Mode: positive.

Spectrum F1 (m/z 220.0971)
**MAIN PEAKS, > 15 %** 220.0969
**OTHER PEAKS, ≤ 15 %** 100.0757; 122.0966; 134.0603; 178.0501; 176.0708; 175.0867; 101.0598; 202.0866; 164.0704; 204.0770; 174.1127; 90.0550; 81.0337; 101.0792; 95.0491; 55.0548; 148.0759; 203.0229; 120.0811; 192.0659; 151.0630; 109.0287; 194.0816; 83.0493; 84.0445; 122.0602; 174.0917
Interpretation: Ion formula C12H14NO3+; adduct and structure open. Elutes at 1.0 min.
Fragment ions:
  220.0969 C12H14NO3+ precursor
  202.0866 C12H12NO2+ loss of H2O
  194.0816 C10H12NO3+ loss of C2H2
  192.0659 C10H10NO3+ loss of C2H4
  178.0501 C9H8NO3+ loss of C3H6
  176.0708 C10H10NO2+ loss of C2H4O
  174.0917 C11H12NO+ loss of CH2O2
  164.0704 C9H10NO2+ loss of C3H4O
  148.0759 C9H10NO+ loss of C3H4O2
  134.0603 C8H8NO+ loss of C4H6O2
  122.0966 C8H12N+ loss of C4H2O3
  122.0602 C7H8NO+ loss of C5H6O2
  120.0811 C8H10N+
  109.0287 C6H5O2+
  101.0598 C5H9O2+
  100.0757 C5H10NO+
  95.0491 C6H7O+
  90.0550 C3H8NO2+
  84.0445 C4H6NO+
  83.0493 C5H7O+
  81.0337 C5H5O+
  55.0548 C4H7+

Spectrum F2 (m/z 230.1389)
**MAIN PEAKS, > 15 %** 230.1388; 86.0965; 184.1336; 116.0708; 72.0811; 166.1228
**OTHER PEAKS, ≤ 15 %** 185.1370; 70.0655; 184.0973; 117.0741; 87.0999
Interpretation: C11H20NO4+; most likely C11H19NO4 as [M+H]+. No structure assigned. Class: Carboxylic acids and derivatives. Elutes at 1.0 min.
Fragment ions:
  230.1388 C11H20NO4+ precursor
  184.1336 C10H18NO2+ loss of CH2O2
  184.0973 C9H14NO3+ loss of C2H6O
  166.1228 C10H16NO+ loss of CH2O2 + H2O
  116.0708 C5H10NO2+
  86.0965 C5H12N+
  72.0811 C4H10N+
  70.0655 C4H8N+

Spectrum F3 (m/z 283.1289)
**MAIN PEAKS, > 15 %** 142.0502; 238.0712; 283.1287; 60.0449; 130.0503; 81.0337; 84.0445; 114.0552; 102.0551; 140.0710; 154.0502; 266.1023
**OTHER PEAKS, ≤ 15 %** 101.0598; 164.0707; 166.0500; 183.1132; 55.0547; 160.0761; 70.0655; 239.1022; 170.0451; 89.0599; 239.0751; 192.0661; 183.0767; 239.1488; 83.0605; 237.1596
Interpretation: C13H19N2O5+; most likely C13H15NO5 as [M+NH4]+. No structure assigned. Elutes at 1.0 min.
Fragment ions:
  283.1287 C13H19N2O5+ precursor
  266.1023 C13H16NO5+ loss of NH3
  239.1022 C11H15N2O4+ loss of C2H4O
  238.0712 C11H12NO5+ loss of C2H7N
  192.0661 C10H10NO3+ loss of C3H9NO2
  183.1132 C9H15N2O2+
  183.0767 C8H11N2O3+
  170.0451 C7H8NO4+
  166.0500 C8H8NO3+
  164.0707 C9H10NO2+
  160.0761 C10H10NO+
  154.0502 C7H8NO3+
  142.0502 C6H8NO3+
  140.0710 C7H10NO2+
  130.0503 C5H8NO3+
  114.0552 C5H8NO2+
  102.0551 C4H8NO2+
  101.0598 C5H9O2+
  89.0599 C4H9O2+
  84.0445 C4H6NO+
  83.0605 C4H7N2+
  81.0337 C5H5O+
  70.0655 C4H8N+
  60.0449 C2H6NO+
  55.0547 C4H7+

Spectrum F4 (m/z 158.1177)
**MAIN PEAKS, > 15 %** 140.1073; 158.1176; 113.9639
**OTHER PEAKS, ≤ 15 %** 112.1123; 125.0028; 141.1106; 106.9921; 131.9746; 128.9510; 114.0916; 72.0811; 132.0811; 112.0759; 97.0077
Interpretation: Ion formula C8H16NO2+; adduct and structure open. Elutes at 1.0 min.
Fragment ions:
  158.1176 C8H16NO2+ precursor
  140.1073 C8H14NO+ loss of H2O
  114.0916 C6H12NO+ loss of C2H4O
  112.1123 C7H14N+ loss of CH2O2
  112.0759 C6H10NO+ loss of C2H6O
  72.0811 C4H10N+ loss of C4H6O2

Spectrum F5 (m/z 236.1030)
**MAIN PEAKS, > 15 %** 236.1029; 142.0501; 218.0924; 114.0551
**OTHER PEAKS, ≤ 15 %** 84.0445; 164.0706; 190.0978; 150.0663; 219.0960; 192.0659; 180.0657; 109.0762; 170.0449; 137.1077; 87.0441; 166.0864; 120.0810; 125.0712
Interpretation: C11H14N3O3+; most likely C11H13N3O3 as [M+H]+. No structure assigned. Elutes at 1.0 min.
Structure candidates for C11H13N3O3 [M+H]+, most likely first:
  4-[(2-oxo-1,3-dihydrobenzimidazol-5-yl)amino]butanoic acid, O=C(O)CCCNc1ccc2[nH]c(=O)[nH]c2c1: 0.17
  not listed: 0.83
Fragment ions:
  236.1029 C11H14N3O3+ precursor
  218.0924 C11H12N3O2+ loss of H2O
  192.0659 C10H10NO3+ loss of CH4N2
  190.0978 C10H12N3O+ loss of CH2O2
  180.0657 C9H10NO3+ loss of C2H4N2
  166.0864 C9H12NO2+ loss of C2H2N2O
  164.0706 C9H10NO2+ loss of C2H4N2O
  150.0663 C7H8N3O+ loss of C4H6O2
  142.0501 C6H8NO3+ loss of C5H6N2
  137.1077 C8H13N2+ loss of C3HNO3
  125.0712 C6H9N2O+
  120.0810 C8H10N+
  114.0551 C5H8NO2+
  109.0762 C6H9N2+
  87.0441 C4H7O2+
  84.0445 C4H6NO+

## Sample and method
Organism: Homo sapiens
Instrument: Q Exactive
Preparation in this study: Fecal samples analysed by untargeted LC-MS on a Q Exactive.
Clinical group: inflammatory bowel disease
Material: feces
Project: IBD Stool Samples Metabolomics
